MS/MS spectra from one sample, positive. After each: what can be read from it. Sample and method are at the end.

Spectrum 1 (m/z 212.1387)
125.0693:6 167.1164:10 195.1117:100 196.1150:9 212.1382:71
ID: Ion formula C10H18N3O2+; adduct and structure open. (p = 0.99). Retention 0.5 min.
Assigned peaks: 167.1164: C9H15N2O+ (loss of CH3NO) | 195.1117: C10H15N2O2+ (loss of NH3) | 212.1382: precursor
Chance of each structure: O=C1C2CCCN2C(=O)C2CCCN12 as [M+NH4]+, p=0.17 | NCCCC1NC(=O)C2CCCN2C1=O as [M+H]+, p=0.04 | none of these, p=0.79

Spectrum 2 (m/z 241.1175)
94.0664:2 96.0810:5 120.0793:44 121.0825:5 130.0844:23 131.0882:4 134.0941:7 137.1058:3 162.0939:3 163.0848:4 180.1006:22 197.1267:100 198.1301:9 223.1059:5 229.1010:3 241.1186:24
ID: Ion formula C11H17N2O4+; adduct and structure open. This ion alone may not settle the call. (p = 0.94). Retention 2.3 min.
Assigned peaks: 96.0810: C6H10N+ | 120.0793: C8H10N+ | 180.1006: C10H14NO2+ (loss of CH3NO2) | 197.1267: C10H17N2O2+ (loss of CO2) | 223.1059: C11H15N2O3+ (loss of H2O) | 241.1186: precursor

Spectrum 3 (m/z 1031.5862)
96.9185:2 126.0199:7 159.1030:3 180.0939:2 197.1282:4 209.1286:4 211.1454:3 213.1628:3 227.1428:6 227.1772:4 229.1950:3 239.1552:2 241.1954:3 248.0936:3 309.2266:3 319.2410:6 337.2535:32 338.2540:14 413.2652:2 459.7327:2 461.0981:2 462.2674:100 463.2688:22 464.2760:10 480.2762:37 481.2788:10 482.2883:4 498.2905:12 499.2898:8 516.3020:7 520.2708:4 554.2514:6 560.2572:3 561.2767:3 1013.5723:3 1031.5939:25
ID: Ion formula C52H91N2O14S2+; adduct and structure open. Class: Steroids and steroid derivatives. (p = 1.00). Retention 4.0 min.
Assigned peaks: 227.1428: C16H19O+ | 337.2535: C21H37OS+ | 464.2760: C29H38NO4+ | 1031.5939: precursor
Chance of each structure for C26H45NO7S [2M+H]+: Taurocholic acid, CC(CCC(=O)NCCS(=O)(=O)O)C1CCC2C3C(O)CC4CC(O)CCC4(C)C3CC(O)C12C, p=0.30 | CC1CC(O)CC2CC(O)C3C(CC(O)C4(C)C(C(C)CCC(=O)NCCS(=O)(=O)O)CCC34)C12, p=0.03 | none of these, p=0.67

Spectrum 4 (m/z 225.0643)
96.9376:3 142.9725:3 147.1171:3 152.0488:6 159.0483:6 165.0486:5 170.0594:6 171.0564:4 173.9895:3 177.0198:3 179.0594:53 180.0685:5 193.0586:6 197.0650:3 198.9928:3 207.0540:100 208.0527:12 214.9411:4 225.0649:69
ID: phenazine-1-carboxylic acid, C13H8N2O2, [M+H]+, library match (level 2). SMILES O=C(O)c1cccc2nc3ccccc3nc12. Retention 4.1 min.
Assigned peaks: 152.0488: C11H6N+ (loss of C2H3NO2) | 170.0594: C11H8NO+ (loss of C2HNO) | 179.0594: C12H7N2+ (loss of CH2O2) | 207.0540: C13H7N2O+ (loss of H2O) | 225.0649: precursor

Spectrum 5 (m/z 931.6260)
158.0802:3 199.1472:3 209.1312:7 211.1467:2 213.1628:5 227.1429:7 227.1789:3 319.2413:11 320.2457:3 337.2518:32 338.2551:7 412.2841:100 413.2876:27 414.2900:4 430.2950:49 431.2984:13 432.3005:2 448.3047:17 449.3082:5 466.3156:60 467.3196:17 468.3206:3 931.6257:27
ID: Ion formula C52H87N2O12+; adduct and structure open. Class: Steroids and steroid derivatives. (p = 1.00). Retention 4.4 min.
Assigned peaks: 209.1312: C16H17+ | 213.1628: C16H21+ | 227.1429: C16H19O+ | 319.2413: C24H31+ | 337.2518: C24H33O+ | 412.2841: C26H38NO3+ | 430.2950: C26H40NO4+ | 448.3047: C26H42NO5+ | 466.3156: C26H44NO6+ | 931.6257: precursor

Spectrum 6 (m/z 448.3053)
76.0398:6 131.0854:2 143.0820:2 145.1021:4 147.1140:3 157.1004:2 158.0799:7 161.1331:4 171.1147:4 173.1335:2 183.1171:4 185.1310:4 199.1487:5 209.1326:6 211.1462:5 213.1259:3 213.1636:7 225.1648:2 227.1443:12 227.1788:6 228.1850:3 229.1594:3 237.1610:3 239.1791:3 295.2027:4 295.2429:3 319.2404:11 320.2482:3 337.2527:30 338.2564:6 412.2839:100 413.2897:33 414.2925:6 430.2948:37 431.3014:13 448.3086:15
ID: Ion formula C26H42NO5+; adduct and structure open. Class: Steroids and steroid derivatives. (p = 1.00) Possibly an in-source product of scan 5. Retention 4.4 min.
Assigned peaks: 76.0398: C2H6NO2+ | 158.0799: C7H12NO3+ | 185.1310: C14H17+ | 209.1326: C16H17+ | 211.1462: C16H19+ | 213.1636: C16H21+ | 227.1788: C17H23+ | 319.2404: C24H31+ | 337.2527: C24H33O+ | 412.2839: C26H38NO3+ (loss of 2 H2O) | 430.2948: C26H40NO4+ (loss of H2O) | 431.3014: C26H41NO4+• | 448.3086: precursor

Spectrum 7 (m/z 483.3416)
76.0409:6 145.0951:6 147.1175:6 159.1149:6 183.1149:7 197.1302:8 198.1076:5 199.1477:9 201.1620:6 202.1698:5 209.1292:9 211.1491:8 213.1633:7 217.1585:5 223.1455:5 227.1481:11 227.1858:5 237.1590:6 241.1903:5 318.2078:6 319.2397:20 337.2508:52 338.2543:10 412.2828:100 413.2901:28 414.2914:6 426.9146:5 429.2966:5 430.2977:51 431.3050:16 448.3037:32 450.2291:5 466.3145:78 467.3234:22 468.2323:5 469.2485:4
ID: Ion formula C26H47N2O6+; adduct and structure open. (p = 0.99). Retention 4.4 min.
Assigned peaks: 199.1477: C15H19+ | 201.1620: C15H21+ | 213.1633: C16H21+ | 217.1585: C15H21O+ | 237.1590: C13H21N2O2+ | 241.1903: C13H25N2O2+ | 319.2397: C24H31+ | 337.2508: C24H33O+ | 412.2828: C26H38NO3+ (loss of H9NO3) | 413.2901: C26H39NO3+• | 448.3037: C26H42NO5+ (loss of H2O + NH3) | 466.3145: C26H44NO6+ (loss of NH3) | 467.3234: C26H45NO6+•

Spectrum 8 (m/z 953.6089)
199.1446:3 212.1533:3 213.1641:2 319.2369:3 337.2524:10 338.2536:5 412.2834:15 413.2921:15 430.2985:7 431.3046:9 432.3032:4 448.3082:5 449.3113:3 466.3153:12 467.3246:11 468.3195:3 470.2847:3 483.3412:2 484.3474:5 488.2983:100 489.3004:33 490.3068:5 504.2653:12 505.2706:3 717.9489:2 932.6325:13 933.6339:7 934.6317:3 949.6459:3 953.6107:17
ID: Ion formula C52H86N2NaO12+; adduct and structure open. Class: Steroids and steroid derivatives. (p = 1.00). Retention 4.4 min.
Assigned peaks: 337.2524: C24H33O+ | 412.2834: C26H38NO3+ | 431.3046: C29H39N2O+ | 466.3153: C26H44NO6+ | 484.3474: C23H50NO9+ | 953.6107: precursor

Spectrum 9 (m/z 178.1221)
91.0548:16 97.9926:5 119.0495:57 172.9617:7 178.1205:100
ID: Ion formula C11H16NO+; adduct and structure open. (p = 0.98). Retention 4.7 min.
Assigned peaks: 119.0495: C8H7O+ (loss of C3H9N) | 178.1205: precursor

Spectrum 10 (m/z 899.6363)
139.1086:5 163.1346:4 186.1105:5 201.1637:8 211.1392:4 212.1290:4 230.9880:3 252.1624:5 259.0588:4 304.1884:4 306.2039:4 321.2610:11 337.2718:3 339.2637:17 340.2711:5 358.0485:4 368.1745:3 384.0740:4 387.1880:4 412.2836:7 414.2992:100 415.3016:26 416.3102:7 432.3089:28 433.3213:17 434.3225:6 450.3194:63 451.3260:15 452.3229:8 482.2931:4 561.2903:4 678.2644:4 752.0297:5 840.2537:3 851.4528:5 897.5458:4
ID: Ion formula C52H87N2O10+; adduct and structure open. (p = 1.00). Retention 4.9 min.
Assigned peaks: 186.1105: C9H16NO3+ | 201.1637: C15H21+ | 304.1884: C18H26NO3+ | 321.2610: C17H37O5+ | 339.2637: C19H35N2O3+ | 387.1880: C21H27N2O5+ | 412.2836: C26H38NO3+ | 414.2992: C26H40NO3+ | 432.3089: C26H42NO4+ | 433.3213: C29H41N2O+ | 450.3194: C26H44NO5+ | 451.3260: C23H47O8+

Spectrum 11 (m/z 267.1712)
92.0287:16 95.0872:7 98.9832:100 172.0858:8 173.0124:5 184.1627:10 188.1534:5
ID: Ion formula C12H28O4P+; adduct and structure open. (p = 0.97). Retention 5.2 min.
Assigned peaks: 98.9832: H4O4P+
Chance of each structure for C12H27O4P [M+H]+: Tributyl phosphate, CCCCOP(=O)(OCCCC)OCCCC, p=0.22 | Triisobutyl phosphate, CC(C)COP(=O)(OCC(C)C)OCC(C)C, p=0.07 | none of these, p=0.71

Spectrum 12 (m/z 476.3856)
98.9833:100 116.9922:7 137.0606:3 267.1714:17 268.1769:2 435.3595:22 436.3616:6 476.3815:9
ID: Ion formula C26H55NO4P+; adduct and structure open. (p = 0.97). Retention 8.9 min.
Assigned peaks: 98.9833: H4O4P+ | 267.1714: C12H28O4P+ | 435.3595: C24H52O4P+ (loss of C2H3N) | 476.3815: precursor

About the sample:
Species: Homo sapiens
Acquired on: maXis impact HD
Material: stool (fecal swab)
Extract: 90% ethanol-water
Method: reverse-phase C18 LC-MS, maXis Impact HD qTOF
Data set: American Gut Phase 1 - Metabolomics
Tags: human, stool, fecal, metabolome
